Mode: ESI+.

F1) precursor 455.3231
picco 70.0658 int. 100 [C4H8N+]
picco 86.0968 int. 41 [C5H12N+]
picco 139.8948 int. 6
picco 170.0986 int. 6
picco 176.1522 int. 5
picco 183.1503 int. 6 [C10H19N2O+]
picco 199.1803 int. 8 [C11H23N2O+]
picco 229.1544 int. 75 [C11H21N2O3+]
picco 237.9590 int. 6
picco 374.8208 int. 6
Annotation?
Ion C23H43N4O5+, likely [M+H]+ of C23H42N4O5; structure open. Likely class: Polypeptides. Eluted at 332 s.

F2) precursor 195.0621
picco 71.0612 int. 7 [C3H7N2+]
picco 77.0061 int. 4
picco 78.9676 int. 16 [CH3S2+]
picco 106.9987 int. 100 [C3H7S2+]
picco 118.0324 int. 31 [C4H8NOS+]
picco 124.0250 int. 19 [C3H10NS2+]
picco 138.0660 int. 4
picco 147.0587 int. 39 [C5H11N2OS+]
picco 178.0356 int. 7 [C6H12NOS2+]
picco 195.0618 int. 16 [C6H15N2OS2+ (precursor)]
What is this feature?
Composition C6H15N2OS2+; not identified further. Eluted at 330 s.

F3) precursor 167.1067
picco 93.0703 int. 24 [C7H9+]
picco 95.0860 int. 16 [C7H11+]
picco 105.0703 int. 8 [C8H9+]
picco 107.0858 int. 8 [C8H11+]
picco 121.1014 int. 31 [C9H13+]
picco 123.0806 int. 100 [C8H11O+]
picco 125.0963 int. 6 [C8H13O+]
picco 131.0856 int. 12 [C10H11+]
picco 149.0961 int. 29 [C10H13O+]
picco 167.1067 int. 54 [C10H15O2+ (precursor)]
Annotation?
Composition C10H15O2+; not identified further. Eluted at 321 s.

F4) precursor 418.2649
picco 57.0341 int. 13 [C3H5O+]
picco 80.9589 int. 5
picco 87.0445 int. 8 [C4H7O2+]
picco 89.0602 int. 100 [C4H9O2+]
picco 101.0600 int. 22 [C5H9O2+]
picco 133.0859 int. 48 [C6H13O3+]
picco 145.0858 int. 13 [C7H13O3+]
picco 177.1123 int. 7 [C8H17O4+]
picco 303.3211 int. 7
picco 304.9451 int. 4
What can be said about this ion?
Ion C17H40NO10+, likely [M+NH4]+ of C17H36O10; structure open. Likely class: Glycerolipids. Eluted at 228 s.
Structure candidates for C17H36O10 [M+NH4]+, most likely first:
OCCOCCOCCOCCOCC(O)COCCOCCOCCO (in silico): 0.14
none of these: 0.86

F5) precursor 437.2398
picco 86.0969 int. 100 [C5H12N+]
picco 120.0810 int. 82 [C8H10N+]
picco 159.0767 int. 20 [C6H11N2O3+]
picco 177.0874 int. 5 [C6H13N2O4+]
picco 205.0975 int. 9 [C11H13N2O2+]
picco 217.2132 int. 21
picco 233.1644 int. 43
picco 261.1592 int. 8
picco 303.3330 int. 6
picco 306.1448 int. 14 [C15H20N3O4+]
Identity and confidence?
Ion C21H33N4O6+, likely [M+H]+ of C21H32N4O6; structure open. Likely class: Polypeptides. Eluted at 243 s.
Structure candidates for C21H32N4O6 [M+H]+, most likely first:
CC(C)CC(NC(=O)C(N)Cc1ccccc1)C(=O)NC(C)C(=O)NC(CO)C(=O)O (in silico): 0.13
CCC(C)C(NC(=O)C(N)Cc1ccccc1)C(=O)NC(C)C(=O)NC(CO)C(=O)O (in silico): 0.04
none of these: 0.83

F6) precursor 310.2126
picco 72.0452 int. 12 [C3H6NO+]
picco 72.0813 int. 11 [C4H10N+]
picco 114.0916 int. 66 [C6H12NO+]
picco 152.0703 int. 44 [C8H10NO2+]
picco 178.8969 int. 6
picco 180.1018 int. 80 [C10H14NO2+]
picco 224.1655 int. 12 [C13H22NO2+]
picco 258.2064 int. 5
picco 261.0738 int. 6
picco 310.2122 int. 100 [C16H28N3O3+ (precursor)]
Best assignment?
Composition C16H28N3O3+; not identified further. Eluted at 235 s.

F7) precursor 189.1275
picco 91.0546 int. 24 [C7H7+]
picco 119.0858 int. 38 [C9H11+]
picco 131.0857 int. 100 [C10H11+]
picco 145.1019 int. 11 [C11H13+]
picco 147.0805 int. 52 [C10H11O+]
picco 156.0936 int. 18 [C12H12+•]
picco 167.0557 int. 11
picco 168.0555 int. 28
picco 171.1169 int. 30 [C13H15+]
picco 189.1270 int. 49 [C13H17O+ (precursor)]
What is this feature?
Composition C13H17O+; not identified further. Eluted at 337 s.

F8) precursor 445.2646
picco 57.0342 int. 10 [C3H5O+]
picco 74.0970 int. 10
picco 87.0445 int. 8 [C4H7O2+]
picco 89.0602 int. 100 [C4H9O2+]
picco 91.0578 int. 15
picco 101.0600 int. 18 [C5H9O2+]
picco 133.0861 int. 39 [C6H13O3+]
picco 145.0861 int. 11 [C7H13O3+]
picco 167.0551 int. 8 [C5H11O6+]
picco 359.0266 int. 9
Which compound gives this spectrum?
Ion C19H41O11+, likely [M+H]+ of C19H40O11; structure open. Likely class: Glycerolipids. Eluted at 245 s.

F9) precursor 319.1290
picco 138.0549 int. 29 [C7H8NO2+]
picco 180.0655 int. 23 [C9H10NO3+]
picco 231.1129 int. 13 [C13H15N2O2+]
picco 255.1127 int. 14 [C15H15N2O2+]
picco 256.0971 int. 15 [C15H14NO3+]
picco 259.1077 int. 90 [C14H15N2O3+]
picco 273.1234 int. 54 [C15H17N2O3+]
picco 283.1080 int. 13 [C16H15N2O3+]
picco 301.1182 int. 100 [C16H17N2O4+]
picco 319.1285 int. 23 [C16H19N2O5+ (precursor)]
What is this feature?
Ion C16H19N2O5+, likely [M+H]+ of C16H18N2O5; structure open. Eluted at 338 s.

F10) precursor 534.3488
picco 57.0341 int. 7 [C3H5O+]
picco 87.0445 int. 8 [C4H7O2+]
picco 89.0602 int. 100 [C4H9O2+]
picco 101.0602 int. 14 [C5H9O2+]
picco 133.0861 int. 77 [C6H13O3+]
picco 145.0858 int. 15 [C7H13O3+]
picco 177.1124 int. 12 [C8H17O4+]
picco 189.1123 int. 7 [C9H17O4+]
picco 217.2571 int. 16
picco 267.1591 int. 6 [C15H23O4+]
Which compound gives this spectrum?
Ion C23H52NO12+, likely [M+NH4]+ of C23H48O12; structure open. Eluted at 260 s.
Structure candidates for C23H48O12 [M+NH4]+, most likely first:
COCCOCCOCCOCCOCCOCCOCCOCCOCCOCCOCCO: 0.17
CC(O)COCCOCCOCCOCCOCCOCCOCCOCCOCCOCCO: 0.08
none of these: 0.75

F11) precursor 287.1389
picco 210.0916 int. 69 [C14H12NO+]
picco 214.1103 int. 32 [C13H14N2O+•]
picco 221.2732 int. 8
picco 224.1067 int. 10 [C15H14NO+]
picco 227.1176 int. 76 [C14H15N2O+]
picco 228.1021 int. 10 [C14H14NO2+]
picco 269.1277 int. 36
picco 270.1123 int. 50 [C16H16NO3+]
picco 270.9760 int. 11
picco 287.1389 int. 100 [C16H19N2O3+ (precursor)]
Annotation?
Ion C16H19N2O3+, likely [M+H]+ of C16H18N2O3; structure open. Eluted at 224 s.
Structure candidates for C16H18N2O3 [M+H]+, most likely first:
C=CC1=C(C)C(=O)NC1=Cc1[nH]cc(CCC(=O)O)c1C: 0.10
C=CC1=C(C)C(=Cc2[nH]cc(CCC(=O)O)c2C)NC1=O: 0.07
none of these: 0.83

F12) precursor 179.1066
picco 59.0497 int. 28 [C3H7O+]
picco 105.0703 int. 20 [C8H9+]
picco 107.0860 int. 26 [C8H11+]
picco 119.0857 int. 21 [C9H11+]
picco 121.0647 int. 12 [C8H9O+]
picco 133.1013 int. 64 [C10H13+]
picco 134.0598 int. 14
picco 161.0964 int. 47 [C11H13O+]
picco 162.0553 int. 14
picco 179.1066 int. 100 [C11H15O2+ (precursor)]
What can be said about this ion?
Composition C11H15O2+; not identified further. Eluted at 313 s.

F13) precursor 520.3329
picco 86.0967 int. 3
picco 87.0445 int. 7 [C4H7O2+]
picco 89.0602 int. 100 [C4H9O2+ (piece *CCOCCO)]
picco 131.0706 int. 4 [C6H11O3+]
picco 133.0859 int. 41 [C6H13O3+ (piece *CCOCCOCCO)]
picco 177.1120 int. 10 [C8H17O4+ (piece *CCOCCOCCOCCO)]
picco 216.9096 int. 15
picco 300.0622 int. 5
picco 303.3127 int. 3
picco 303.3453 int. 3
Identity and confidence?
Best structure, with high confidence: undecaethylene glycol, OCCOCCOCCOCCOCCOCCOCCOCCOCCOCCOCCO (C22H46O12, [M+NH4]+). Likely class: Organooxygen compounds. Eluted at 290 s.
Structure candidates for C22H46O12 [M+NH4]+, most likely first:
undecaethylene glycol, OCCOCCOCCOCCOCCOCCOCCOCCOCCOCCOCCO: 0.93
none of these: 0.07

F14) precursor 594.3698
picco 57.0342 int. 4
picco 87.0445 int. 9 [C4H7O2+]
picco 89.0602 int. 100 [C4H9O2+]
picco 101.0602 int. 10 [C5H9O2+]
picco 107.0714 int. 3
picco 133.0860 int. 55 [C6H13O3+]
picco 145.0863 int. 6 [C7H13O3+]
picco 177.1126 int. 11 [C8H17O4+]
picco 303.3287 int. 4
Annotation?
Ion C25H56NO14+, likely [M+NH4]+ of C25H52O14; structure open. Likely class: Glycerolipids. Eluted at 286 s.
Structure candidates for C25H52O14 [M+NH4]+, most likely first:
OCCOCCOCCOCCOCCOCCOCC(O)COCCOCCOCCOCCOCCO (in silico): 0.07
OCCOCCOCCOCCOCCOCCOCCOCCOCCOCCOCCOCC(O)CO (in silico): 0.05
COC(O)COCCOCCOCCOCCOCCOCCOCCOCCOCCOCCOCCO: 0.04
OCCOCCOCCOCCOCCOCCOCCOCC(O)COCCOCCOCCOCCO (in silico): 0.03
none of these: 0.81

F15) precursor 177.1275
picco 59.0498 int. 27 [C3H7O+]
picco 105.0701 int. 15 [C8H9+]
picco 107.0857 int. 13 [C8H11+]
picco 119.0855 int. 16 [C9H11+]
picco 121.1011 int. 14 [C9H13+]
picco 131.0862 int. 27 [C10H11+]
picco 133.1011 int. 28 [C10H13+]
picco 135.0805 int. 12 [C9H11O+]
picco 159.1165 int. 33 [C12H15+]
picco 177.1272 int. 100 [C12H17O+ (precursor)]
Annotation?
Composition C12H17O+; not identified further. Eluted at 325 s.

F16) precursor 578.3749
picco 57.0342 int. 5 [C3H5O+]
picco 59.0497 int. 4 [C3H7O+]
picco 87.0444 int. 7 [C4H7O2+]
picco 89.0602 int. 100 [C4H9O2+]
picco 101.0602 int. 14 [C5H9O2+]
picco 133.0861 int. 64 [C6H13O3+]
picco 145.0860 int. 12 [C7H13O3+]
picco 177.1120 int. 12 [C8H17O4+]
picco 216.7942 int. 21
picco 303.3448 int. 4
Annotation?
Ion C25H56NO13+, likely [M+NH4]+ of C25H52O13; structure open. Eluted at 275 s.
Structure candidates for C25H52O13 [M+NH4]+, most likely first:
COCCOCCOCCOCCOCCOCCOCCOCCOCCOCCOCCOCCO: 0.19
CC(O)COCCOCCOCCOCCOCCOCCOCCOCCOCCOCCOCCO: 0.11
none of these: 0.70

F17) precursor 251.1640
picco 59.0498 int. 100 [C3H7O+]
picco 117.0913 int. 9 [C6H13O2+]
picco 119.0862 int. 13 [C9H11+]
picco 131.0017 int. 10
picco 147.0809 int. 10 [C10H11O+]
picco 165.0912 int. 16 [C10H13O2+]
picco 207.1385 int. 10 [C13H19O2+]
picco 218.8145 int. 18
picco 223.0657 int. 14
picco 251.1652 int. 17 [C15H23O3+ (precursor)]
Which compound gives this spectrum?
Ion C15H23O3+, likely [M+H]+ of C15H22O3; structure open. Eluted at 311 s.

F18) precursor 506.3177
picco 57.0343 int. 6 [C3H5O+]
picco 59.0499 int. 3
picco 87.0446 int. 11 [C4H7O2+]
picco 89.0602 int. 100 [C4H9O2+]
picco 101.0603 int. 13 [C5H9O2+]
picco 133.0861 int. 64 [C6H13O3+]
picco 145.0858 int. 9 [C7H13O3+]
picco 177.1117 int. 10 [C8H17O4+]
picco 189.1130 int. 4
picco 216.8079 int. 10
What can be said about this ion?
Ion C21H48NO12+, likely [M+NH4]+ of C21H44O12; structure open. Eluted at 263 s.
Structure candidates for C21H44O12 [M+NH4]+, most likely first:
OCCOCCOCCOCCOCCOCC(O)COCCOCCOCCOCCO (in silico): 0.06
OCCOCCOCCOCCOCCOCCOCC(O)COCCOCCOCCO (in silico): 0.06
none of these: 0.88

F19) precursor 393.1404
picco 57.0341 int. 12 [C3H5O+]
picco 61.0289 int. 5 [C2H5O2+]
picco 69.0341 int. 14 [C4H5O+]
picco 75.0445 int. 5 [C3H7O2+]
picco 99.0444 int. 8 [C5H7O2+]
picco 188.0813 int. 11 [C10H10N3O+]
picco 232.0709 int. 6
picco 259.0826 int. 100
picco 375.1284 int. 7
picco 393.1402 int. 56 [C17H21N4O7+ (precursor)]
What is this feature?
Ion C17H21N4O7+, likely [M+H]+ of C17H20N4O7; structure open. Likely class: Pteridines and derivatives. Eluted at 308 s.
Structure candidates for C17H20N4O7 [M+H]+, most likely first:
Cc1cc2c(nc3c(=O)[nH]c(=O)nc-3n2CC(O)C(O)C(O)CO)c(O)c1C (in silico): 0.12
COc1cc2c(cc1C)nc1c(=O)[nH]c(=O)nc-1n2CC(O)C(O)C(O)CO: 0.05
Cc1cc2nc3c(=O)[nH]c(=O)nc-3n(CC(O)C(O)C(O)CO)c2cc1CO: 0.04
Cc1cc2nc3c(=O)[nH]c(=O)nc-3n(CC(O)C(O)C(O)CO)c2c(O)c1C (in silico): 0.04
none of these: 0.75

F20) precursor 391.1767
picco 130.0653 int. 35 [C9H8N+ indolylmethyl (quinolinium)]
picco 132.0811 int. 21 [C9H10N+ (piece *Cc1c[nH]c2ccccc12)]
picco 144.0807 int. 20 [C10H10N+]
picco 159.0919 int. 100 [C10H11N2+ tryptophan immonium]
picco 170.0602 int. 29 [C11H8NO+]
picco 188.0702 int. 11 [C11H10NO2+ (piece *C(Cc1c[nH]c2ccccc12)C(=O)O)]
picco 215.0819 int. 5 [C12H11N2O2+]
picco 217.0966 int. 11
picco 224.1740 int. 5
picco 245.0926 int. 38 [C13H13N2O3+]
What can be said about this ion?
H-trp-trp-oh, C22H22N4O3, [M+H]+, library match (level 2). SMILES NC(Cc1c[nH]c2ccccc12)C(=O)NC(Cc1c[nH]c2ccccc12)C(=O)O. Compound class: Organic acids and derivatives / Carboxylic acids and derivatives. Eluted at 341 s.

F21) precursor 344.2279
picco 87.0444 int. 6 [C4H7O2+]
picco 89.0602 int. 100 [C4H9O2+ (piece *CCOCCO)]
picco 133.0860 int. 43 [C6H13O3+ (piece *CCOCCOCCO)]
picco 149.9469 int. 5
picco 177.1123 int. 11 [C8H17O4+ (piece *CCOCCOCCOCCO)]
picco 224.1540 int. 9
picco 293.7440 int. 5
Best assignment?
Best structure, with high confidence: heptaethylene glycol, OCCOCCOCCOCCOCCOCCOCCO (C14H30O8, [M+NH4]+). Eluted at 216 s.
Structure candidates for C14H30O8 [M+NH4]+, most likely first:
heptaethylene glycol, OCCOCCOCCOCCOCCOCCOCCO: 0.93
none of these: 0.07

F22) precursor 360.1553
picco 61.0906 int. 5
picco 74.0971 int. 12 [C4H12N+]
picco 112.1117 int. 5 [C7H14N+]
picco 200.1189 int. 6 [C12H14N3+]
picco 272.1395 int. 62 [C15H18N3O2+]
picco 282.1234 int. 8
picco 332.1603 int. 100 [C17H22N3O4+]
picco 342.1454 int. 6 [C18H20N3O4+]
picco 360.1553 int. 35 [C18H22N3O5+ (precursor)]
What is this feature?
Ion C18H22N3O5+, likely [M+H]+ of C18H21N3O5; structure open. Eluted at 277 s.

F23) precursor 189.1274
picco 107.0859 int. 22 [C8H11+]
picco 119.0857 int. 18 [C9H11+]
picco 143.0858 int. 21 [C11H11+]
picco 145.1011 int. 22 [C11H13+]
picco 147.0801 int. 16 [C10H11O+]
picco 147.1169 int. 23 [C11H15+]
picco 156.0941 int. 27 [C12H12+•]
picco 168.0553 int. 28
picco 171.1168 int. 58 [C13H15+]
picco 189.1271 int. 100 [C13H17O+ (precursor)]
Which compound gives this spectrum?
Composition C13H17O+; not identified further. Eluted at 310 s.

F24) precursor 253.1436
picco 57.0706 int. 14 [C4H9+]
picco 107.0856 int. 13 [C8H11+]
picco 141.0549 int. 13 [C7H9O3+]
picco 145.1007 int. 10 [C11H13+]
picco 159.1176 int. 10 [C12H15+]
picco 187.1113 int. 11 [C13H15O+]
picco 197.1172 int. 24 [C11H17O3+]
picco 205.1238 int. 17
picco 235.1322 int. 10
picco 253.1431 int. 100 [C14H21O4+ (precursor)]
Annotation?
Composition C14H21O4+; not identified further. Eluted at 264 s.
Structure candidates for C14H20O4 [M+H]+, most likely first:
Talaperoxide d, CC1(C)CCC(=O)C2(C)OOC3CC12CCC3=O: 0.15
C=CCC1(O)CC2CC(C(C)(C)O)OC2=CC1=O: 0.03
none of these: 0.82

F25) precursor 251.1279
picco 55.0549 int. 3
picco 59.0498 int. 29 [C3H7O+]
picco 67.0549 int. 3
picco 83.0497 int. 100 [C5H7O+]
picco 95.0859 int. 5 [C7H11+]
picco 98.9843 int. 3
picco 123.0805 int. 4 [C8H11O+]
picco 151.0742 int. 3
picco 159.1181 int. 4
picco 217.8531 int. 15
What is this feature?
Composition C14H19O4+; not identified further. Eluted at 272 s.

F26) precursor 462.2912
picco 57.0342 int. 17 [C3H5O+]
picco 59.0499 int. 5 [C3H7O+]
picco 87.0446 int. 9 [C4H7O2+]
picco 89.0602 int. 100 [C4H9O2+]
picco 101.0602 int. 24 [C5H9O2+]
picco 110.0706 int. 4
picco 133.0861 int. 37 [C6H13O3+]
picco 145.0858 int. 24 [C7H13O3+]
Annotation?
Ion C19H44NO11+, likely [M+NH4]+ of C19H40O11; structure open. Likely class: Glycerolipids. Eluted at 242 s.
Structure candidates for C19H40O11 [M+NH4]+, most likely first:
OCCOCCOCCOCCOCC(O)COCCOCCOCCOCCO (in silico): 0.06
OCCOCCOCCOCCOCCOCC(O)COCCOCCOCCO (in silico): 0.05
none of these: 0.89

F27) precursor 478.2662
picco 86.0970 int. 35 [C5H12N+]
picco 120.0811 int. 100 [C8H10N+]
picco 129.0656 int. 14 [C5H9N2O2+]
picco 132.1021 int. 43 [C6H14NO2+]
picco 143.0814 int. 9 [C6H11N2O2+]
picco 189.1235 int. 38 [C8H17N2O3+]
picco 191.1179 int. 58 [C11H15N2O+]
picco 217.9818 int. 23
picco 219.1132 int. 65 [C12H15N2O2+]
picco 260.1594 int. 9
Best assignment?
Ion C23H36N5O6+, likely [M+H]+ of C23H35N5O6; structure open. Likely class: Polypeptides. Eluted at 273 s.
Structure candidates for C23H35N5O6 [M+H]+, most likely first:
CC(C)CC(NC(=O)CNC(=O)C(C)NC(=O)C(C)NC(=O)C(N)Cc1ccccc1)C(=O)O (in silico): 0.11
none of these: 0.89

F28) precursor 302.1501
picco 70.0658 int. 20 [C4H8N+]
picco 86.0968 int. 9 [C5H12N+]
picco 114.0554 int. 16 [C5H8NO2+]
picco 116.0708 int. 18 [C5H10NO2+]
picco 130.0660 int. 10 [C9H8N+]
picco 132.0807 int. 21 [C9H10N+]
picco 144.0814 int. 14 [C10H10N+]
picco 159.0920 int. 100 [C10H11N2+]
picco 170.0604 int. 18 [C11H8NO+]
picco 285.1246 int. 21 [C16H17N2O3+]
Identity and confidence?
[M+H]+ of C16H19N3O3: trp-pro, NC(Cc1c[nH]c2ccccc12)C(=O)N1CCCC1C(=O)O, or an isomer much like it. Likely class: Carboxylic acids and derivatives. Eluted at 252 s.
Structure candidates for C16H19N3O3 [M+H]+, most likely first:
trp-pro, NC(Cc1c[nH]c2ccccc12)C(=O)N1CCCC1C(=O)O: 0.92
none of these: 0.08

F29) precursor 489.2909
picco 57.0343 int. 7 [C3H5O+]
picco 59.0497 int. 3
picco 74.0971 int. 18
picco 75.1003 int. 4
picco 87.0446 int. 8 [C4H7O2+]
picco 89.0602 int. 100 [C4H9O2+]
picco 101.0603 int. 14 [C5H9O2+]
picco 133.0862 int. 46 [C6H13O3+]
picco 145.0856 int. 10 [C7H13O3+]
picco 177.1117 int. 4 [C8H17O4+]
Best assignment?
Composition C21H45O12+; not identified further. Eluted at 261 s.

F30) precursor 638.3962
picco 57.0344 int. 5 [C3H5O+]
picco 87.0446 int. 9 [C4H7O2+]
picco 89.0602 int. 100 [C4H9O2+]
picco 99.0446 int. 3
picco 101.0602 int. 11 [C5H9O2+]
picco 133.0860 int. 57 [C6H13O3+]
picco 145.0859 int. 5 [C7H13O3+]
picco 177.1127 int. 12 [C8H17O4+]
picco 293.9259 int. 3
picco 303.3343 int. 5
Identity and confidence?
Ion C27H60NO15+, likely [M+NH4]+ of C27H56O15; structure open. Likely class: Glycerolipids. Eluted at 297 s.
Structure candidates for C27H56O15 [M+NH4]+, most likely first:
OCCOCCOCCOCCOCCOCCOCCOCCOCCOCCOCCOCOCCOCCO: 0.11
OCCOCCOCCOCCOCCOCCOCC(O)COCCOCCOCCOCCOCCOCCO (in silico): 0.10
none of these: 0.79

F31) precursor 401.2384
picco 57.0342 int. 9 [C3H5O+]
picco 87.0446 int. 8 [C4H7O2+]
picco 89.0602 int. 100 [C4H9O2+]
picco 101.0602 int. 15 [C5H9O2+]
picco 133.0861 int. 38 [C6H13O3+]
picco 145.0856 int. 8 [C7H13O3+]
picco 177.1124 int. 8 [C8H17O4+]
picco 218.1165 int. 9
picco 218.1420 int. 5
picco 303.3243 int. 5
Annotation?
Ion C17H37O10+, likely [M+H]+ of C17H36O10; structure open. Eluted at 229 s.
Structure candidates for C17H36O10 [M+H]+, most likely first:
OCCOCCOCCOCCOCC(O)COCCOCCOCCO (in silico): 0.08
OCCOCCOCCOCCOCC(CO)OCCOCCOCCO (in silico): 0.03
none of these: 0.89

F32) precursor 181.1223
picco 57.0706 int. 21 [C4H9+]
picco 83.0497 int. 26 [C5H7O+]
picco 95.0496 int. 7 [C6H7O+]
picco 97.0652 int. 13 [C6H9O+]
picco 107.0858 int. 7 [C8H11+]
picco 121.1013 int. 11 [C9H13+]
picco 125.0599 int. 63 [C7H9O2+]
picco 145.1012 int. 9 [C11H13+]
picco 163.1117 int. 100 [C11H15O+]
picco 181.1223 int. 33 [C11H17O2+ (precursor)]
Identity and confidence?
Ion C11H17O2+, likely [M+H]+ of C11H16O2; structure open. Eluted at 286 s.
Structure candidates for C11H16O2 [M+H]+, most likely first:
3-methyl-1-(7-oxabicyclo[2.2.1]heptan-2-yl)but-2-en-1-one, CC(C)=CC(=O)C1CC2CCC1O2: 0.10
2,2-dimethyl-5,6,7,8-tetrahydro-3H-chromen-4-one, CC1(C)CC(=O)C2=C(CCCC2)O1: 0.06
CC(C)=CC(=O)CC1CCCC1=O (in silico): 0.03
none of these: 0.81

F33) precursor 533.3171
picco 57.0341 int. 7 [C3H5O+]
picco 74.0970 int. 14
picco 87.0446 int. 11 [C4H7O2+]
picco 89.0602 int. 100 [C4H9O2+]
picco 101.0602 int. 9 [C5H9O2+]
picco 133.0860 int. 47 [C6H13O3+]
picco 145.0859 int. 6 [C7H13O3+]
picco 177.1124 int. 5 [C8H17O4+]
picco 224.1930 int. 2
Identity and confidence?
Composition C23H49O13+; not identified further. Eluted at 275 s.

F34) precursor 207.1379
picco 95.0859 int. 35 [C7H11+]
picco 107.0858 int. 29 [C8H11+]
picco 109.0649 int. 40 [C7H9O+]
picco 119.0859 int. 29 [C9H11+]
picco 135.0806 int. 44 [C9H11O+]
picco 137.0961 int. 32 [C9H13O+]
picco 147.1170 int. 39 [C11H15+]
picco 177.1274 int. 27 [C12H17O+]
picco 189.1273 int. 58 [C13H17O+]
picco 207.1379 int. 100 [C13H19O2+ (precursor)]
Which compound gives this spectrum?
Composition C13H19O2+; not identified further. Eluted at 310 s.

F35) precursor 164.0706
picco 80.9453 int. 11
picco 91.0547 int. 22 [C7H7+]
picco 93.0704 int. 55 [C7H9+]
picco 108.0810 int. 72 [C7H10N+]
picco 116.9661 int. 16
picco 117.9661 int. 16
picco 136.0756 int. 53 [C8H10NO+]
picco 139.9820 int. 16
picco 140.9824 int. 46
picco 164.0704 int. 100 [C9H10NO2+ (precursor)]
Best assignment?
Composition C9H10NO2+; not identified further. Eluted at 323 s.

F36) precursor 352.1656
picco 120.0810 int. 15 [C8H10N+ phenylalanine immonium]
picco 130.0653 int. 28 [C9H8N+ indolylmethyl (quinolinium)]
picco 132.0810 int. 24 [C9H10N+ (piece *Cc1c[nH]c2ccccc12)]
picco 144.0808 int. 38 [C10H10N+]
picco 146.0604 int. 11 [C9H8NO+]
picco 159.0917 int. 100 [C10H11N2+ tryptophan immonium]
picco 160.0756 int. 3 [C10H10NO+]
picco 170.0599 int. 18 [C11H8NO+]
picco 293.1295 int. 2 [C18H17N2O2+]
picco 335.1394 int. 16 [C20H19N2O3+]
Identity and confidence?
Neutral formula C20H21N3O3 ([M+H]+); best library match Trp-Phe, SMILES NC(Cc1c[nH]c2ccccc12)C(=O)NC(Cc1ccccc1)C(=O)O. Class: Organic acids and derivatives > Carboxylic acids and derivatives. Eluted at 322 s.

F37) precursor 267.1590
picco 95.0495 int. 100 [C6H7O+]
picco 119.0858 int. 11 [C9H11+]
picco 123.0806 int. 13 [C8H11O+]
picco 145.1010 int. 11 [C11H13+]
picco 149.0961 int. 14 [C10H13O+]
picco 151.0754 int. 12 [C9H11O2+]
picco 205.1222 int. 30 [C13H17O2+]
picco 219.1373 int. 9
picco 249.1485 int. 10 [C15H21O3+]
picco 267.1585 int. 13 [C15H23O4+ (precursor)]
Best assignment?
Composition C15H23O4+; not identified further. Eluted at 293 s.

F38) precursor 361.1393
picco 199.1231 int. 11 [C13H15N2+]
picco 200.0943 int. 11 [C12H12N2O+•]
picco 213.1022 int. 9 [C13H13N2O+]
picco 227.1177 int. 17 [C14H15N2O+]
picco 255.1127 int. 46 [C15H15N2O2+]
picco 273.1232 int. 100 [C15H17N2O3+]
picco 283.1076 int. 36 [C16H15N2O3+]
picco 301.1182 int. 50 [C16H17N2O4+]
picco 333.1443 int. 12 [C17H21N2O5+]
picco 361.1393 int. 13 [C18H21N2O6+ (precursor)]
What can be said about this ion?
Ion C18H21N2O6+, likely [M+H]+ of C18H20N2O6; structure open. Eluted at 315 s.
Structure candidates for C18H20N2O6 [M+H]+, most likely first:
CC1=C(CCC(=O)O)C(=Cc2[nH]c(C=O)c(C)c2CCC(=O)O)NC1=O (in silico): 0.09
Cc1c(-c2[nH]c(C=O)c(CCC(=O)O)c2C)[nH]c(C=O)c1CCC(=O)O (in silico): 0.03
Cc1c(C=O)[nH]c(-c2[nH]c(C=O)c(C)c2CCC(=O)O)c1CCC(=O)O (in silico): 0.03
none of these: 0.85

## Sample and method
Species: Synechocystis sp. PCC 6803 substr. GT-T
Acquired on: Q Exactive HF
Preparation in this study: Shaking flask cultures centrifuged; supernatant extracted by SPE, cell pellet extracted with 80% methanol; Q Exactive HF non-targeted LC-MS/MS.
This injection: material: culture supernatant; setting: shaking flask culture; extract: solid phase extraction
Data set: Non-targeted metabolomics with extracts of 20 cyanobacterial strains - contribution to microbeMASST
